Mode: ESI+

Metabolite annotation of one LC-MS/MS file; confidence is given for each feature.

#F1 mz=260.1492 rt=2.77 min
107.0855 16 C8H11+
125.0963 41 C8H13O+
143.1069 100 C8H15O2+
161.0961 23 C11H13O+ (loss of CH9NO4)
165.0911 14 C10H13O2+ (loss of C2H9NO3)
167.1068 14 C10H15O2+ (loss of C2H7NO3)
179.1069 52 C11H15O2+ (loss of CH7NO3)
183.1019 45 C10H15O3+ (loss of C2H7NO2)
189.0914 16 C12H13O2+ (loss of H9NO3)
207.1018 98 C12H15O3+ (loss of 2 H2O + NH3)
207.1382 22
208.1052 18
225.1122 46 C12H17O4+ (loss of H2O + NH3)
243.1227 51 C12H19O5+ (loss of NH3)
Assignment: Composition C12H22NO5+; not identified further.

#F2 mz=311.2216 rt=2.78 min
58.0418 6
70.0655 7
73.0287 20 C3H5O2+
80.0546 13
87.0441 6 C4H7O2+
89.0598 100
99.0441 7 C5H7O2+
102.0676 14
124.0809 9
125.0964 13 C8H13O+
133.0862 48
155.0993 7
177.1124 15
293.1497 11
Assignment: Composition C18H31O4+; not identified further.

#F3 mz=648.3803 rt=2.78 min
69.0338 13 C4H5O+
73.0287 5 C3H5O2+
83.0493 7 C5H7O+
87.0441 34 C4H7O2+
89.0597 100 C4H9O2+
99.0441 31 C5H7O2+
111.0442 14 C6H7O2+
125.0600 7 C7H9O2+
131.0706 6 C6H11O3+
133.0862 51 C6H13O3+
137.0600 4 C8H9O2+
155.0704 15 C8H11O3+
173.0811 6 C8H13O4+
177.1123 8 C8H17O4+
Assignment: Likely formula C28H54O15 ([M+NH4]+, ion C28H58NO15+).
Chance of each structure for C28H54O15 [M+NH4]+: 0.14 OCCOCCOCCOCCOCCOCCOC1COC2C(OCCOCCOCCOCCOCCO)COC12 (in silico) | 0.86 not listed

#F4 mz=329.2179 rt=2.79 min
70.0654 21 C4H8N+
95.0855 15 C7H11+
109.1014 9 C8H13+
112.0870 12 C5H10N3+
116.0708 14 C5H10NO2+
119.0857 9 C9H11+
127.0756 10 C7H11O2+
137.0964 12 C9H13O+
151.0755 10 C9H11O2+
155.1068 51 C9H15O2+
158.0924 31 C6H12N3O2+
175.1192 44 C6H15N4O2+
209.1174 10 C12H17O3+
329.2183 100 C15H29N4O4+ (precursor)
Assignment: Likely formula C15H28N4O4 ([M+H]+, ion C15H29N4O4+). Likely class: Carboxylic acids and derivatives.

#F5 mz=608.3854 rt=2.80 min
87.0441 13 C4H7O2+
89.0597 100 C4H9O2+
90.0630 4
133.0861 53 C6H13O3+
177.1123 9 C8H17O4+
Assignment: [M+NH4]+ of C26H54O14. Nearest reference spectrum HO-PEG13-OH, OCCOCCOCCOCCOCCOCCOCCOCCOCCOCCOCCOCCOCCO; the fit is partial, so an isomer is as likely.

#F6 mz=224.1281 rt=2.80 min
55.0547 16 C4H7+
83.0492 10 C5H7O+
93.0574 9
99.0441 13 C5H7O2+
101.0598 36 C5H9O2+
111.0806 22 C7H11O+
119.0858 8 C9H11+
124.0760 85 C7H10NO+
149.0963 9 C10H13O+ (loss of C2H5NO2)
150.0915 98 C9H12NO+ (loss of C3H6O2)
161.0962 9 C11H13O+ (loss of CH5NO2)
179.1068 12 C11H15O2+ (loss of CH3NO)
207.1383 18
224.1282 100 C12H18NO3+ (precursor)
Assignment: Composition C12H18NO3+; not identified further.

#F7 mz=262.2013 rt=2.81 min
71.0494 12 C4H7O+
99.0805 11 C6H11O+
109.1013 98 C8H13+
123.0806 21 C8H11O+
127.0756 10 C7H11O2+
127.1119 83 C8H15O+
149.1326 10 C11H17+
151.1119 34 C10H15O+
169.1224 12 C10H17O2+ (loss of C3H11NO2)
191.1433 21 C13H19O+ (loss of H9NO3)
209.1538 70 C13H21O2+ (loss of 2 H2O + NH3)
210.1572 10
227.1641 100 C13H23O3+ (loss of H2O + NH3)
228.1675 16
Assignment: Likely formula C13H24O4 ([M+NH4]+, ion C13H28NO4+).
Chance of each structure for C13H24O4 [M+NH4]+: 0.11 CC(=O)CCC(O)C1(C)CCC(C(C)(C)O)O1 | 0.89 not listed

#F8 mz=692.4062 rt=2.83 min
69.0338 11 C4H5O+
73.0286 5 C3H5O2+
83.0492 6 C5H7O+
87.0441 34 C4H7O2+
89.0597 100 C4H9O2+
90.0630 4
99.0441 26 C5H7O2+
111.0442 15 C6H7O2+
125.0599 6 C7H9O2+
131.0705 6 C6H11O3+
133.0861 50 C6H13O3+
155.0703 14 C8H11O3+
173.0809 4 C8H13O4+
177.1123 8 C8H17O4+
Assignment: Likely formula C30H58O16 ([M+NH4]+, ion C30H62NO16+).

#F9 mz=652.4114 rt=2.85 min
87.0441 15 C4H7O2+
89.0597 100 C4H9O2+
90.0631 4
133.0862 47 C6H13O3+
177.1123 8 C8H17O4+
Assignment: [M+NH4]+ of C28H58O15. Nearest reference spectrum HO-PEG14-OH, OCCOCCOCCOCCOCCOCCOCCOCCOCCOCCOCCOCCOCCOCCO; the fit is partial, so an isomer is as likely.

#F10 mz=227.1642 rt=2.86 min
71.0494 15 C4H7O+
99.0441 12 C5H7O2+
99.0805 12 C6H11O+
109.1013 100 C8H13+
110.1046 9
123.0806 31 C8H11O+
125.0963 16 C8H13O+
127.1119 32 C8H15O+
133.1014 13 C10H13+ (loss of C3H10O3)
149.1326 12 C11H17+ (loss of C2H6O3)
151.1118 35 C10H15O+ (loss of C3H8O2)
173.1327 11 C13H17+ (loss of 3 H2O)
191.1433 12 C13H19O+ (loss of 2 H2O)
209.1538 25 C13H21O2+ (loss of H2O)
Assignment: Composition C13H23O3+; not identified further.

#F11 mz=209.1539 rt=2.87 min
71.0495 34 C4H7O+
85.0649 18 C5H9O+
93.0700 20 C7H9+
99.0441 35 C5H7O2+
107.0856 18 C8H11+
109.1013 39 C8H13+
123.0806 100 C8H11O+ (loss of C5H10O)
124.0760 47
133.1015 35 C10H13+ (loss of C3H8O2)
149.1327 18 C11H17+ (loss of C2H4O2)
151.1119 76 C10H15O+ (loss of C3H6O)
173.1328 18 C13H17+ (loss of 2 H2O)
191.1434 17 C13H19O+ (loss of H2O)
209.1539 27 C13H21O2+ (precursor)
Assignment: Composition C13H21O2+; not identified further.

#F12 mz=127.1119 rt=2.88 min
67.0546 27 C5H7+ (loss of C3H8O)
69.0702 43 C5H9+ (loss of C3H6O)
71.0495 10 C4H7O+ (loss of C4H8)
81.0701 9 C6H9+ (loss of C2H6O)
82.0653 8
84.9598 6
100.0244 4
109.1013 100 C8H13+ (loss of H2O)
110.1046 10
Assignment: Composition C8H15O+; not identified further.
Chance of each structure for C8H14O [M+H]+: 0.17 sulcatone, CC(=O)CCC=C(C)C | 0.05 5-Octen-2-one, CCC=CCCC(C)=O | 0.05 5-Methyl-5-hepten-2-one, CC=C(C)CCC(C)=O | 0.73 not listed

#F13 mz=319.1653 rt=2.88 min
74.0967 12 C4H12N+
120.0809 9 C8H10N+
124.0761 9 C7H10NO+
162.0914 8 C10H12NO+
164.0706 13 C9H10NO2+
246.1363 21 C14H18N2O2+•
247.1442 12 C14H19N2O2+ (loss of C3H4O2)
256.1332 8 C16H18NO2+ (loss of CH5NO2)
257.1649 100 C16H21N2O+ (loss of CH2O3)
258.1686 18
283.1440 27 C17H19N2O2+ (loss of 2 H2O)
301.1548 98 C17H21N2O3+ (loss of H2O)
302.1582 22
319.1654 88 C17H23N2O4+ (precursor)
Assignment: Likely formula C17H22N2O4 ([M+H]+, ion C17H23N2O4+).

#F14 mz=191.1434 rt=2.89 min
69.0702 18 C5H9+
95.0856 20 C7H11+ (loss of C6H8O)
105.0700 28 C8H9+ (loss of C5H10O)
107.0856 18 C8H11+ (loss of C5H8O)
109.1013 21 C8H13+ (loss of C5H6O)
119.0859 25 C9H11+ (loss of C4H8O)
128.0196 24
131.0859 32 C10H11+ (loss of C3H8O)
133.1015 100 C10H13+ (loss of C3H6O)
135.0808 47 C9H11O+ (loss of C4H8)
147.1171 27 C11H15+ (loss of C2H4O)
149.1326 20 C11H17+ (loss of C2H2O)
173.1328 57 C13H17+ (loss of H2O)
191.1434 77 C13H19O+ (precursor)
Assignment: Composition C13H19O+; not identified further.

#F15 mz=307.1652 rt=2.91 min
124.0760 8 C7H10NO+
126.0916 13 C7H12NO+
136.0760 12 C8H10NO+
138.0917 32 C8H12NO+
152.0707 15 C8H10NO2+
164.0706 100 C9H10NO2+
165.0741 11
166.0864 6 C9H12NO2+
182.0815 22 C9H12NO3+
291.1705 5
Assignment: Composition C16H23N2O4+; not identified further.

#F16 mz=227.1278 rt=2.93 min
55.0547 12 C4H7+
67.0546 19 C5H7+
97.1012 38 C7H13+
99.0441 13 C5H7O2+
107.0856 20 C8H11+
109.1013 53 C8H13+
123.0806 23 C8H11O+
125.0963 71 C8H13O+
127.1120 16 C8H15O+
133.1014 13 C10H13+ (loss of C2H6O4)
151.1119 27 C10H15O+ (loss of C2H4O3)
189.1124 23 C9H17O4+ (loss of C3H2)
209.1539 22
227.1278 100 C12H19O4+ (precursor)
Assignment: Composition C12H19O4+; not identified further. Possibly formed in the source.

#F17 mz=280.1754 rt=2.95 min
55.0547 6 C4H7+
83.0856 8 C6H11+
97.1012 37 C7H13+
107.0856 10 C8H11+
125.0963 56 C8H13O+
126.0996 5
153.0911 5 C9H13O2+
171.1016 29 C9H15O3+
189.1124 54 C9H17O4+ (loss of C3H9NO2)
190.1158 6
227.1277 100 C12H19O4+ (loss of 2 H2O + NH3)
228.1311 14
245.1383 83 C12H21O5+ (loss of H2O + NH3)
246.1417 13
Assignment: Likely formula C12H22O6 ([M+NH4]+, ion C12H26NO6+).

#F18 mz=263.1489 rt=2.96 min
55.0547 20 C4H7+
67.0546 13 C5H7+
81.0700 8 C6H9+
83.0856 20 C6H11+
97.1012 81 C7H13+
107.0856 22 C8H11+
125.0963 100 C8H13O+
126.0997 10
135.0807 9 C9H11O+
171.1017 29 C9H15O3+ (loss of C3H8O3)
189.1125 62 C9H17O4+ (loss of C3H6O2)
227.1278 79 C12H19O4+ (loss of 2 H2O)
228.1312 12
245.1384 45 C12H21O5+ (loss of H2O)
Assignment: Tentative: MG 9:1;O2 (C12H22O6, [M+H]+). Compound class: monoacylglycerol.

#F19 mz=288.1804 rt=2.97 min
82.0652 18 C5H8N+
98.0965 14 C6H12N+
99.0807 7 C6H11O+
128.0709 85 C6H10NO2+
144.1023 7 C7H14NO2+
146.0815 18 C6H12NO3+
149.0965 7 C10H13O+
174.0763 100 C7H12NO4+
175.0801 7
207.1380 11 C13H19O2+ (loss of CH7NO3)
225.1483 9 C13H21O3+ (loss of CH5NO2)
242.1750 37 C13H24NO3+ (loss of CH2O2)
253.1435 9 C14H21O4+ (loss of H2O + NH3)
288.1808 11 C14H26NO5+ (precursor)
Assignment: Likely formula C14H25NO5 ([M+H]+, ion C14H26NO5+). Likely class: Carboxylic acids and derivatives.

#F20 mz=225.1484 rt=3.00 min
71.0494 20 C4H7O+
93.0699 15 C7H9+
99.0441 36 C5H7O2+
107.0856 16 C8H11+
109.0649 13 C7H9O+
109.1013 21 C8H13+
121.1013 14 C9H13+
123.0807 19 C8H11O+
137.0964 27 C9H13O+ (loss of C4H8O2)
149.0963 28 C10H13O+ (loss of C3H8O2)
165.1274 17 C11H17O+ (loss of C2H4O2)
167.1069 15 C10H15O2+ (loss of C3H6O)
189.1276 15 C13H17O+ (loss of 2 H2O)
207.1382 100 C13H19O2+ (loss of H2O)
Assignment: Likely formula C13H20O3 ([M+H]+, ion C13H21O3+).
